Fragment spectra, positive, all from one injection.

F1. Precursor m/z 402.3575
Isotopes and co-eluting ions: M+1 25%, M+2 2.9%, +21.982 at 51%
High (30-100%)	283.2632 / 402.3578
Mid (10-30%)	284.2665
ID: The ion is C23H48NO4+. It comes off at 1058 s. Energy setting: 25.

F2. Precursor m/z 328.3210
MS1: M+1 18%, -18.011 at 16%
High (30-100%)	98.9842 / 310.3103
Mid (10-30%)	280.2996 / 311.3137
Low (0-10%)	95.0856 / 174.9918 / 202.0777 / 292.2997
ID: The ion is C20H42NO2+. It comes off at 1055 s. Energy setting: 25.
Ranked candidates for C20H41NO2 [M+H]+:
  N,N-Dimethylsphingosine, CCCCCCCCCCCCCC=CC(O)C(CO)N(C)C, p=0.18
  NAE 18:0, CCCCCCCCCCCCCCCCCC(=O)NCCO, p=0.05
  something else, p=0.77

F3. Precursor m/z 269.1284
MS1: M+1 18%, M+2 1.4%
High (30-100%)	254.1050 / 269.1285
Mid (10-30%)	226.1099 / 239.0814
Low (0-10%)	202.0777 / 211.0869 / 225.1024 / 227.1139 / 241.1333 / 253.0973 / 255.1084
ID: Main product ions: 253.0973 C15H13N2O2+, 241.1333 C15H17N2O+, 239.0814 C14H11N2O2+, 225.1024 C14H13N2O+, 211.0869 C13H11N2O+. C16H17N2O2+; most likely C16H16N2O2 as [M+H]+. No structure assigned. It comes off at 1038 s. Energy setting: 25.
Ranked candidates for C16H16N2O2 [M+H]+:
  C=C1C=C(C)c2cc3c(C)cc(O)nc3c(O)c2N1C, p=0.09
  CC1=CC(C)N2C(=O)C3=C4C(C)=CC(C)N4C(=O)C3=C12, p=0.08
  CC1=C(C)CC2=C(C1)C(=O)c1nc(C)c(C)nc1C2=O, p=0.08
  CC1(C)C(=O)Nc2cc3c4c([nH]c3cc21)C(=O)CCC4 (in silico), p=0.03
  something else, p=0.72

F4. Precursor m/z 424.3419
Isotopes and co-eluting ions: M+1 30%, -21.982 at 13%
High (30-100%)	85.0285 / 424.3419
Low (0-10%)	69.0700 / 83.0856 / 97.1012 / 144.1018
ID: The ion is C25H46NO4+. Class: Fatty Acyls. It comes off at 1052 s. Energy setting: 25.

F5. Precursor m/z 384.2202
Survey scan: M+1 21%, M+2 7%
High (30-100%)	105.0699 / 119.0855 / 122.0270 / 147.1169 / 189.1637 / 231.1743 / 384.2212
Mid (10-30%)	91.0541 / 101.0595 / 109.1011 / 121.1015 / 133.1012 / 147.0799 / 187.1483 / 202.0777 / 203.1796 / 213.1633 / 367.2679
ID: Ion formula probably C20H34NO4S+. It comes off at 1050 s. Energy setting: 25.

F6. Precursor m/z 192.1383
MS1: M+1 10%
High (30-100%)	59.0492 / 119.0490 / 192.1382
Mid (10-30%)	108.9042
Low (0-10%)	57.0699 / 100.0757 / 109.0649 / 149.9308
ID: The ion is C12H18NO+. Class: Benzene and substituted derivatives. It comes off at 1036 s. Energy setting: 25.

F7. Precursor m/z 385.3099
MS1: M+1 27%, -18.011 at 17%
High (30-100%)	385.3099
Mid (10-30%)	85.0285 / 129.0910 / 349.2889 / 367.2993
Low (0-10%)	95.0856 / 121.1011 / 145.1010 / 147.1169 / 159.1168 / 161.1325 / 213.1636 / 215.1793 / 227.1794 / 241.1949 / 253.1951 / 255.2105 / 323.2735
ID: The ion is C26H41O2+. Class: Steroids and steroid derivatives. It comes off at 1035 s. Energy setting: 25.

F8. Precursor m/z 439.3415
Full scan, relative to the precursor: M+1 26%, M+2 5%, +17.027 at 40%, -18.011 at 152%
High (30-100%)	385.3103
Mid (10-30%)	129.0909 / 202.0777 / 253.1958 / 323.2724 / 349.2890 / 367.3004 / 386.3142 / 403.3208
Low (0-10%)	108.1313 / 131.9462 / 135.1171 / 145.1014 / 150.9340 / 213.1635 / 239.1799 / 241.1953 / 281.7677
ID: Assigned ions: 403.3208 C26H43O3+, 385.3103 C26H41O2+. C26H47O5+; most likely C26H46O5 as [M+H]+. No structure assigned. Class: Steroids and steroid derivatives. It comes off at 1036 s. Energy setting: 25.
Ranked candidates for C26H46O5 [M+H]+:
  CC(O)C(O)CCC(C)C1CCC2C3C(O)CC4CC(O)CCC4(C)C3CC(O)C12C, p=0.17
  CC(CCC(O)CCO)C1CCC2C3C(O)CC4CC(O)CCC4(C)C3CC(O)C12C, p=0.04
  something else, p=0.79

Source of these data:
Source: Homo sapiens
Acquired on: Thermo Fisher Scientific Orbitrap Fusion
Sample: clinical group: maternal vitamin D sufficient (25-D >45 ng/mL); material: infant stool; extract: methanol; sample source: Infant Stool MS Ionization; vitamin d status: High; chromatography: Reversed phase; Phenomenex Luna C18 (100 mm x 1 mm, 3-micron, 100 angstrom Pore)
Study: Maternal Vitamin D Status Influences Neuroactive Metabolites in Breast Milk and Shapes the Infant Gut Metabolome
